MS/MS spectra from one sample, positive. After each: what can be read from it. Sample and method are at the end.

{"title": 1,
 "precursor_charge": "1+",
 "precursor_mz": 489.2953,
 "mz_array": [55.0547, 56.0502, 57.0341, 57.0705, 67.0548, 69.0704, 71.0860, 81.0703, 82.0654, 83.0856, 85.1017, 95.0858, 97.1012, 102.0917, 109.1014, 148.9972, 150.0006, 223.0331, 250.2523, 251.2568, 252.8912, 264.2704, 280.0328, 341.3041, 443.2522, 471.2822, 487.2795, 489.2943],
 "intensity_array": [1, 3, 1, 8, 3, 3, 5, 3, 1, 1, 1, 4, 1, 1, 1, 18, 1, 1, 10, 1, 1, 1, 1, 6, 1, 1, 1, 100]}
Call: C23H47NaO7P+; most likely C23H47O7P as [M+Na]+. No structure assigned. Class: Glycerophospholipids. Elutes at 4.0 min.
Structure candidates for C23H47O7P [M+Na]+, most likely first: CCCCCCCCCCCCCCCCCC(=O)OCC(O)COP(=O)(OC)OC (in silico) 0.17; CCCCCCCCCCCCCCCCCC(=O)OCC(O)COP(=O)(O)OCC (in silico) 0.05; not listed 0.78
Peak assignments: 489.2943 = C23H47NaO7P+ (precursor); 148.9972 = C2H7NaO4P+; 109.1014 = C8H13+; 97.1012 = C7H13+; 95.0858 = C7H11+; 85.1017 = C6H13+; 83.0856 = C6H11+; 81.0703 = C6H9+; 71.0860 = C5H11+; 69.0704 = C5H9+; 67.0548 = C5H7+; 57.0705 = C4H9+; 57.0341 = C3H5O+; 55.0547 = C4H7+

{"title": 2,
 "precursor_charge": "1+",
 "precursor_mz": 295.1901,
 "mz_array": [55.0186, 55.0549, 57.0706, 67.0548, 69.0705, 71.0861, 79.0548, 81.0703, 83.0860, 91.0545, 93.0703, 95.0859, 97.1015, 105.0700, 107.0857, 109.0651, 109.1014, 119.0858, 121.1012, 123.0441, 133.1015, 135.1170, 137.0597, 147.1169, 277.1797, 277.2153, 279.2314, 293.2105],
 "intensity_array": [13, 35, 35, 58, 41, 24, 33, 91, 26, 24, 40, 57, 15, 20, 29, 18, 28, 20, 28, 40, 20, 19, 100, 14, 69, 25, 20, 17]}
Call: Formula C17H26O4 ([M+H]+), rings plus double bonds: 5. No structure assigned. Elutes at 2.8 min.
Peak assignments: 277.1797 = C17H25O3+; 147.1169 = C11H15+; 137.0597 = C8H9O2+; 135.1170 = C10H15+; 133.1015 = C10H13+; 123.0441 = C7H7O2+; 121.1012 = C9H13+; 119.0858 = C9H11+; 109.1014 = C8H13+; 109.0651 = C7H9O+; 107.0857 = C8H11+; 105.0700 = C8H9+; 97.1015 = C7H13+; 95.0859 = C7H11+; 93.0703 = C7H9+; 91.0545 = C7H7+; 83.0860 = C6H11+; 81.0703 = C6H9+; 79.0548 = C6H7+; 71.0861 = C5H11+; 69.0705 = C5H9+; 67.0548 = C5H7+; 57.0706 = C4H9+; 55.0549 = C4H7+; 55.0186 = C3H3O+

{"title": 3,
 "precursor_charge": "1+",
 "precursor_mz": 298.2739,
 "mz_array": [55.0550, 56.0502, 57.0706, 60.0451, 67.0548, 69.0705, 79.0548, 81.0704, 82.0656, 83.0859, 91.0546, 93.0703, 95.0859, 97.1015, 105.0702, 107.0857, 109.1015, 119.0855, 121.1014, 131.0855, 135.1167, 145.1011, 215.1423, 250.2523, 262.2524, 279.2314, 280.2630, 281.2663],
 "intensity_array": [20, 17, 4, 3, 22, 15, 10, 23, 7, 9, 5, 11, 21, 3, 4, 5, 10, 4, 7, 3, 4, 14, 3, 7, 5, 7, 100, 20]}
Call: Level 3: related to SPB 17:1;O2, with +C (+12.0000 Da). Formula C18H35NO2, [M+H]+. The link is tentative. Elutes at 2.8 min.
Peak assignments: 280.2630 = C18H34NO+; 262.2524 = C18H32N+; 250.2523 = C17H32N+; 135.1167 = C10H15+; 121.1014 = C9H13+; 119.0855 = C9H11+; 109.1015 = C8H13+; 107.0857 = C8H11+; 105.0702 = C8H9+; 97.1015 = C7H13+; 95.0859 = C7H11+; 93.0703 = C7H9+; 91.0546 = C7H7+; 83.0859 = C6H11+; 82.0656 = C5H8N+; 81.0704 = C6H9+; 79.0548 = C6H7+; 69.0705 = C5H9+; 67.0548 = C5H7+; 60.0451 = C2H6NO+; 57.0706 = C4H9+; 56.0502 = C3H6N+; 55.0550 = C4H7+

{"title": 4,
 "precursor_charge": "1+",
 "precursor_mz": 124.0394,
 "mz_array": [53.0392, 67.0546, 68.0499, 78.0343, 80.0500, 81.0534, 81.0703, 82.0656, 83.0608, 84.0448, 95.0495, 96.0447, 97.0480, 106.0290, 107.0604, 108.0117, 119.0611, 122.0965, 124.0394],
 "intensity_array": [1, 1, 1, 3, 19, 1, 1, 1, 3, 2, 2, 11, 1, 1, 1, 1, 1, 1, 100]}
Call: [M+H]+ of C6H5NO2. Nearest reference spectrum nicotinic acid, O=C(O)c1cccnc1; the fit is partial, so an isomer is as likely. The spectrum does not separate it from Isonicotinic acid (O=C(O)c1ccncc1). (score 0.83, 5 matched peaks). Elutes at 3.1 min.
Peak assignments: 124.0394 = C6H6NO2+ (precursor); 96.0447 = C5H6NO+; 80.0500 = C5H6N+; 78.0343 = C5H4N+; 68.0499 = C4H6N+; 53.0392 = C4H5+

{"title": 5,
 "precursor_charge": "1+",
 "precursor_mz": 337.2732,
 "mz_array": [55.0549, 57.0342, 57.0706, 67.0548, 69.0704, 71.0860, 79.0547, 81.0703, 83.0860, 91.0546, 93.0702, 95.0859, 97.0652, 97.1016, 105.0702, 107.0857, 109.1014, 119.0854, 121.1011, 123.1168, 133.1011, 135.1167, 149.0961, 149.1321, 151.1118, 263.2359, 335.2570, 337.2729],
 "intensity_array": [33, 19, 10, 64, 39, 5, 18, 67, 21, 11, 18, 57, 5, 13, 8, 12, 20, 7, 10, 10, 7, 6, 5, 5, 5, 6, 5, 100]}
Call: Lipid MG 18:2 (C21H38O4, [M+H-H2O]+); chains and positions are not fixed. Elutes at 3.2 min.
Peak assignments: 337.2729 = C21H37O3+ (precursor); 151.1118 = C10H15O+; 149.1321 = C11H17+; 149.0961 = C10H13O+; 135.1167 = C10H15+; 133.1011 = C10H13+; 123.1168 = C9H15+; 121.1011 = C9H13+; 119.0854 = C9H11+; 109.1014 = C8H13+; 107.0857 = C8H11+; 105.0702 = C8H9+; 97.1016 = C7H13+; 97.0652 = C6H9O+; 95.0859 = C7H11+; 93.0702 = C7H9+; 91.0546 = C7H7+; 83.0860 = C6H11+; 81.0703 = C6H9+; 79.0547 = C6H7+; 71.0860 = C5H11+; 69.0704 = C5H9+; 67.0548 = C5H7+; 57.0706 = C4H9+; 57.0342 = C3H5O+; 55.0549 = C4H7+

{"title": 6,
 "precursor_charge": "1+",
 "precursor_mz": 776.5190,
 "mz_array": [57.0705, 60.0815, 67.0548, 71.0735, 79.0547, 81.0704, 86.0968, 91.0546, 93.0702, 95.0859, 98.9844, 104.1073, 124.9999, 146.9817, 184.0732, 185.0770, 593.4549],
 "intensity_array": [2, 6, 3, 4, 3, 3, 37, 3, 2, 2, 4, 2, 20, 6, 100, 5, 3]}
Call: Ion formula C42H76NNaO8P+; adduct and structure open. Class: Glycerophospholipids. Elutes at 3.8 min.
Peak assignments: 146.9817 = C2H5NaO4P+; 86.0968 = C5H12N+; 60.0815 = C3H10N+

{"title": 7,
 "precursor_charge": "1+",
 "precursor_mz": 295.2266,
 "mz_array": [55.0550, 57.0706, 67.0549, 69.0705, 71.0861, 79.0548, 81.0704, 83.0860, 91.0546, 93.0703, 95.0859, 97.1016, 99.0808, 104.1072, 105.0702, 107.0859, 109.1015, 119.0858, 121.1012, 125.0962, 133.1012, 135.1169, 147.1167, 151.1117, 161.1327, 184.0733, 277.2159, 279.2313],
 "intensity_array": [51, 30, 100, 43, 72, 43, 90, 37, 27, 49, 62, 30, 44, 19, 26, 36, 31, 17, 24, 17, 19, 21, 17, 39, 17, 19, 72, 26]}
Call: Lipid FA 18:3;O (C18H30O3, [M+H]+), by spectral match. The places of the oxygens and of any double bond are not determined. Elutes at 2.8 min.
Peak assignments: 277.2159 = C18H29O2+; 161.1327 = C12H17+; 151.1117 = C10H15O+; 147.1167 = C11H15+; 135.1169 = C10H15+; 133.1012 = C10H13+; 125.0962 = C8H13O+; 121.1012 = C9H13+; 119.0858 = C9H11+; 109.1015 = C8H13+; 107.0859 = C8H11+; 105.0702 = C8H9+; 99.0808 = C6H11O+; 97.1016 = C7H13+; 95.0859 = C7H11+; 93.0703 = C7H9+; 91.0546 = C7H7+; 83.0860 = C6H11+; 81.0704 = C6H9+; 79.0548 = C6H7+; 71.0861 = C5H11+; 69.0705 = C5H9+; 67.0549 = C5H7+; 57.0706 = C4H9+; 55.0550 = C4H7+

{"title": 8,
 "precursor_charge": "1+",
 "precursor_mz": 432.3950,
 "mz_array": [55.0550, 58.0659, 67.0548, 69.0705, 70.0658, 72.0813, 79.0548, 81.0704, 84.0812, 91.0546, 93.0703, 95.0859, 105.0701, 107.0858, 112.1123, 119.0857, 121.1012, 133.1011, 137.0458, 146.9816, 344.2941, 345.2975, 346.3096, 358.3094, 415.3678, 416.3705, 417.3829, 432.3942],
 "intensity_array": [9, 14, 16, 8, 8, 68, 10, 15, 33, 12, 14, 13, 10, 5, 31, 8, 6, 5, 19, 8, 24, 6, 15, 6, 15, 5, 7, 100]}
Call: C27H50N3O+; most likely C27H49N3O as [M+H]+. No structure assigned. Class: Carboxylic acids and derivatives. Elutes at 2.8 min.
Peak assignments: 432.3942 = C27H50N3O+ (precursor); 415.3678 = C27H47N2O+; 344.2941 = C23H38NO+; 133.1011 = C10H13+; 121.1012 = C9H13+; 119.0857 = C9H11+; 112.1123 = C7H14N+; 107.0858 = C8H11+; 105.0701 = C8H9+; 95.0859 = C7H11+; 93.0703 = C7H9+; 91.0546 = C7H7+; 84.0812 = C5H10N+; 81.0704 = C6H9+; 79.0548 = C6H7+; 72.0813 = C4H10N+; 70.0658 = C4H8N+; 69.0705 = C5H9+; 67.0548 = C5H7+; 58.0659 = C3H8N+; 55.0550 = C4H7+

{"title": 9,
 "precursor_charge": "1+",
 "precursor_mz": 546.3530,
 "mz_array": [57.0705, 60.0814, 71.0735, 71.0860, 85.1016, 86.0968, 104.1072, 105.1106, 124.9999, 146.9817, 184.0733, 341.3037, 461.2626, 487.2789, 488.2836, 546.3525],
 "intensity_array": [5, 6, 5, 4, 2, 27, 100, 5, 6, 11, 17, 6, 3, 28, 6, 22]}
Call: Ion formula C26H54NNaO7P+; adduct and structure open. Class: Glycerophospholipids. Elutes at 3.1 min.
Peak assignments: 546.3525 = C26H54NNaO7P+ (precursor); 487.2789 = C23H45NaO7P+; 146.9817 = C2H5NaO4P+; 104.1072 = C5H14NO+; 86.0968 = C5H12N+; 71.0860 = C5H11+; 60.0814 = C3H10N+; 57.0705 = C4H9+

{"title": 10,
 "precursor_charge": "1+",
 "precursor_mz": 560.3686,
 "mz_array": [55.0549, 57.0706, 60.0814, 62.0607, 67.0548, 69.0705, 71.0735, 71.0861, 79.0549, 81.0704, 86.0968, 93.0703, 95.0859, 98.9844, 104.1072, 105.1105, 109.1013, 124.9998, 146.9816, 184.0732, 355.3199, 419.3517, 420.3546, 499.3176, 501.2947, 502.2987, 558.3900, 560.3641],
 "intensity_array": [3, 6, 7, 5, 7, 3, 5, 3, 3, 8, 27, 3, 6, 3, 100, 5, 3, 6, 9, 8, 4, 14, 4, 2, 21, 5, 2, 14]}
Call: Ion formula C27H56NNaO7P+; adduct and structure open. Class: Glycerophospholipids. This ion alone may not settle the call. Elutes at 3.1 min.
Peak assignments: 560.3641 = C27H56NNaO7P+ (precursor); 501.2947 = C24H47NaO7P+; 419.3517 = C25H48NaO3+; 146.9816 = C2H5NaO4P+; 104.1072 = C5H14NO+; 95.0859 = C7H11+; 86.0968 = C5H12N+; 81.0704 = C6H9+; 67.0548 = C5H7+; 62.0607 = C2H8NO+; 60.0814 = C3H10N+; 57.0706 = C4H9+

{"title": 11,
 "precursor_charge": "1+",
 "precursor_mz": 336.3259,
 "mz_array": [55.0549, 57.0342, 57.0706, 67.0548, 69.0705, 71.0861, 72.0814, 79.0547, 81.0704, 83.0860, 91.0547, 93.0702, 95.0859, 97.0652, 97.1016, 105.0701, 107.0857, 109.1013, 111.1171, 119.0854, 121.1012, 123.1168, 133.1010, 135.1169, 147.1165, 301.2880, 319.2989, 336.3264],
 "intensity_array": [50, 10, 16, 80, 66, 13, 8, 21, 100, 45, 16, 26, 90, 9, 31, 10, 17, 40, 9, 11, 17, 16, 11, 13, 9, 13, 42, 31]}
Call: Ion formula C22H42NO+; adduct and structure open. Elutes at 3.4 min.
Peak assignments: 336.3264 = C22H42NO+ (precursor); 319.2989 = C22H39O+; 147.1165 = C11H15+; 135.1169 = C10H15+; 133.1010 = C10H13+; 123.1168 = C9H15+; 121.1012 = C9H13+; 119.0854 = C9H11+; 111.1171 = C8H15+; 109.1013 = C8H13+; 107.0857 = C8H11+; 105.0701 = C8H9+; 97.1016 = C7H13+; 97.0652 = C6H9O+; 95.0859 = C7H11+; 93.0702 = C7H9+; 91.0547 = C7H7+; 83.0860 = C6H11+; 81.0704 = C6H9+; 79.0547 = C6H7+; 72.0814 = C4H10N+; 71.0861 = C5H11+; 69.0705 = C5H9+; 67.0548 = C5H7+; 57.0706 = C4H9+; 57.0342 = C3H5O+; 55.0549 = C4H7+

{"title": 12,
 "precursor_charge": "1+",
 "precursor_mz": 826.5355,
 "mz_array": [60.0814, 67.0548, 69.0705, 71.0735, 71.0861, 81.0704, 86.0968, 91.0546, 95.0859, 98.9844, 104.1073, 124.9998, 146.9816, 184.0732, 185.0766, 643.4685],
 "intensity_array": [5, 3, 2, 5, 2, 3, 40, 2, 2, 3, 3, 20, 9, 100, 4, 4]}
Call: Ion formula C46H78NNaO8P+; adduct and structure open. Class: Glycerophospholipids. This ion alone may not settle the call. Elutes at 3.7 min.
Peak assignments: 146.9816 = C2H5NaO4P+; 86.0968 = C5H12N+; 60.0814 = C3H10N+

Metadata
Acquired on: Q Exactive Plus
Study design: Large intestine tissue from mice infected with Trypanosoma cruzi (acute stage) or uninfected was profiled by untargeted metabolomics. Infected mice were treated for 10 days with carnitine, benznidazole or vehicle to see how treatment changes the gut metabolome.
Run type: pooled QC
Method: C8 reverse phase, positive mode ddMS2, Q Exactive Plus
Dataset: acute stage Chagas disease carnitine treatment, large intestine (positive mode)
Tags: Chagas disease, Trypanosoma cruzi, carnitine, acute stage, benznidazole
